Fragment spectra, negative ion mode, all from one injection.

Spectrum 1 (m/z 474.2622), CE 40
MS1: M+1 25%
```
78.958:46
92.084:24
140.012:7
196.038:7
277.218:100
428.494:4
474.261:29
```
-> [M-H]- of LPE 18:3, C23H42NO7P (rule-based lipid annotation). Double-bond position and branching are not determined. tR 12.6 min.
Peaks:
- 78.958 O3P-
- 140.012 C2H7NO4P-
- 196.038 C5H11NO5P-
- 277.218 C18H29O2-
- 474.261 C23H41NO7P- precursor

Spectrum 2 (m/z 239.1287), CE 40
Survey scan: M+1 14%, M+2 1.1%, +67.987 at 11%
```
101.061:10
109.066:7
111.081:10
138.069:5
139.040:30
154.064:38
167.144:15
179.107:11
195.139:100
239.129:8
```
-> Ion formula C13H19O4-; adduct and structure open. tR 12.6 min.
Peaks:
- 101.061 C5H9O2-
- 109.066 C7H9O-
- 111.081 C7H11O-
- 139.040 C7H7O3-
- 154.064 C8H10O3-•
- 167.144 C11H19O- loss of C2O3
- 179.107 C11H15O2- loss of C2H4O2
- 195.139 C12H19O2- loss of CO2
- 239.129 C13H19O4- precursor

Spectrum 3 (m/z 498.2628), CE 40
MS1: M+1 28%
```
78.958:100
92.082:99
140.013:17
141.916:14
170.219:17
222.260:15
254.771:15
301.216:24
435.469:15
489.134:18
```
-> LPE 20:5, C25H42NO7P, [M-H]-; lysophosphatidylethanolamine by its class-specific fragments. The chain is known only by its carbons and double bonds. tR 12.6 min.
Peaks:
- 78.958 O3P-
- 140.013 C2H7NO4P-

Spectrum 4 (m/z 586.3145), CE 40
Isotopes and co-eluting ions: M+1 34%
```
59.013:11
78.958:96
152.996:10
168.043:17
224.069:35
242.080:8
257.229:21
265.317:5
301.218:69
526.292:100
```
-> LPC 20:5, C28H48NO7P, [M+HCOO]-; lysophosphatidylcholine by its class-specific fragments. The chain is known only by its carbons and double bonds. tR 12.7 min.
Peaks:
- 59.013 C2H3O2-
- 78.958 O3P-
- 152.996 C3H6O5P-
- 168.043 C4H11NO4P-
- 224.069 C7H15NO5P-
- 242.080 C7H17NO6P-
- 257.229 C19H29-
- 301.218 C20H29O2-

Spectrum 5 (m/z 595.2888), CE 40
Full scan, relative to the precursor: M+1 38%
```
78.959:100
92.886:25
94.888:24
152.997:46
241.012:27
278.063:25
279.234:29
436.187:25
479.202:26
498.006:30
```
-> Fragments are those of a lysophosphatidylinositol. Mass fits LPI 18:2, C27H49O12P, as [M-H]-. The chain is known only by its carbons and double bonds. tR 12.7 min.
Peaks:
- 78.959 O3P-
- 241.012 C6H10O8P-
- 279.234 C18H31O2-
- 436.187 C19H33O9P-•

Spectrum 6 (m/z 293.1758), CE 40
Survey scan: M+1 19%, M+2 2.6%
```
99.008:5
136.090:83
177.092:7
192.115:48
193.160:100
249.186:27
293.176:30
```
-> Ion formula C17H25O4-; adduct and structure open. tR 12.8 min.
Peaks:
- 99.008 C4H3O3-
- 136.090 C9H12O-•
- 177.092 C11H13O2-
- 192.115 C12H16O2-•
- 193.160 C13H21O-
- 249.186 C16H25O2- loss of CO2
- 293.176 C17H25O4- precursor

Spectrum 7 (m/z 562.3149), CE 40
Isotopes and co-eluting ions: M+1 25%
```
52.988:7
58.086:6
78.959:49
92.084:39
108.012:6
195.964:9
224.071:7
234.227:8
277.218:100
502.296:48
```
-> Fragments are those of a lysophosphatidylcholine. Mass fits LPC 18:3, C26H48NO7P, as [M+HCOO]-. The chain is known only by its carbons and double bonds. tR 12.8 min.
Peaks:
- 78.959 O3P-
- 224.071 C14H10NO2-
- 277.218 C18H29O2-

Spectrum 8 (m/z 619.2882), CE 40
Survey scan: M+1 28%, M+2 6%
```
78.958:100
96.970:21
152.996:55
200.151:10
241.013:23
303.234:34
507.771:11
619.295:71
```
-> Lipid: LPI 20:4 (C29H49O12P, [M-H]-). tR 12.8 min.
Peaks:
- 78.958 O3P-
- 96.970 H2O4P-
- 152.996 C3H6O5P-
- 241.013 C6H10O8P-
- 303.234 C20H31O2-
- 619.295 C29H48O12P- precursor

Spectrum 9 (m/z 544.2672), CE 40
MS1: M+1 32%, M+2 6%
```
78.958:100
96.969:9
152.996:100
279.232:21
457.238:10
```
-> Lipid LPS 20:4 (C26H44NO9P, [M-H]-); chains and positions are not fixed. tR 12.9 min.
Peaks:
- 78.958 O3P-
- 96.969 H2O4P-
- 152.996 C3H6O5P-
- 279.232 C18H31O2-
- 457.238 C23H38O7P- loss of C3H5NO2

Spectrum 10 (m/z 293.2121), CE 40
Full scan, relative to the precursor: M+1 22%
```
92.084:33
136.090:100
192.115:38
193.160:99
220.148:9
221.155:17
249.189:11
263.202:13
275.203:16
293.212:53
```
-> C18H29O3-; most likely C18H30O3 as [M-H]-. No structure assigned. tR 12.9 min.
Peaks:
- 136.090 C9H12O-•
- 192.115 C12H16O2-•
- 193.160 C13H21O-
- 221.155 C14H21O2- loss of C4H8O
- 263.202 C17H27O2- loss of CH2O
- 275.203 C18H27O2- loss of H2O
- 293.212 C18H29O3- precursor

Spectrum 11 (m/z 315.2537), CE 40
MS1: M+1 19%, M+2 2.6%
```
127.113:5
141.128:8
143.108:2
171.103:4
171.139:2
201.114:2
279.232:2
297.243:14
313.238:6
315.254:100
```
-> 9,10-Dihydroxystearic acid, C18H36O4, [M-H]-, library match (level 2). SMILES CCCCCCCCC(O)C(O)CCCCCCCC(=O)O Lipid shorthand: FA 18:0;O2. The spectrum does not place double bonds or branches. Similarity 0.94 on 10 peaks. tR 13.0 min.
Peaks:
- 127.113 C8H15O-
- 141.128 C9H17O-
- 171.103 C9H15O3-
- 171.139 C10H19O2-
- 201.114 C10H17O4-
- 279.232 C18H31O2- loss of 2 H2O
- 297.243 C18H33O3- loss of H2O
- 315.254 C18H35O4- precursor

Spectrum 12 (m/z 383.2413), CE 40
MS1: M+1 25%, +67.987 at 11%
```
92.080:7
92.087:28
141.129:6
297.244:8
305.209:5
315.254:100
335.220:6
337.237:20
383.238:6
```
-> Ion formula C19H36NaO6-; adduct and structure open. This ion alone may not settle the call. tR 13.0 min.
Peaks:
- 141.129 C9H17O-
- 297.244 C18H33O3- loss of CH3NaO3
- 305.209 C17H30NaO3- loss of C2H6O3
- 315.254 C18H35O4- loss of CHNaO2
- 335.220 C18H32NaO4- loss of CH4O2
- 337.237 C18H34NaO4- loss of CH2O2
- 383.238 C19H36NaO6- precursor

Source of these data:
Sample origin: Canis lupus familiaris
Instrument: Thermo Q Exactive Orbitrap
Study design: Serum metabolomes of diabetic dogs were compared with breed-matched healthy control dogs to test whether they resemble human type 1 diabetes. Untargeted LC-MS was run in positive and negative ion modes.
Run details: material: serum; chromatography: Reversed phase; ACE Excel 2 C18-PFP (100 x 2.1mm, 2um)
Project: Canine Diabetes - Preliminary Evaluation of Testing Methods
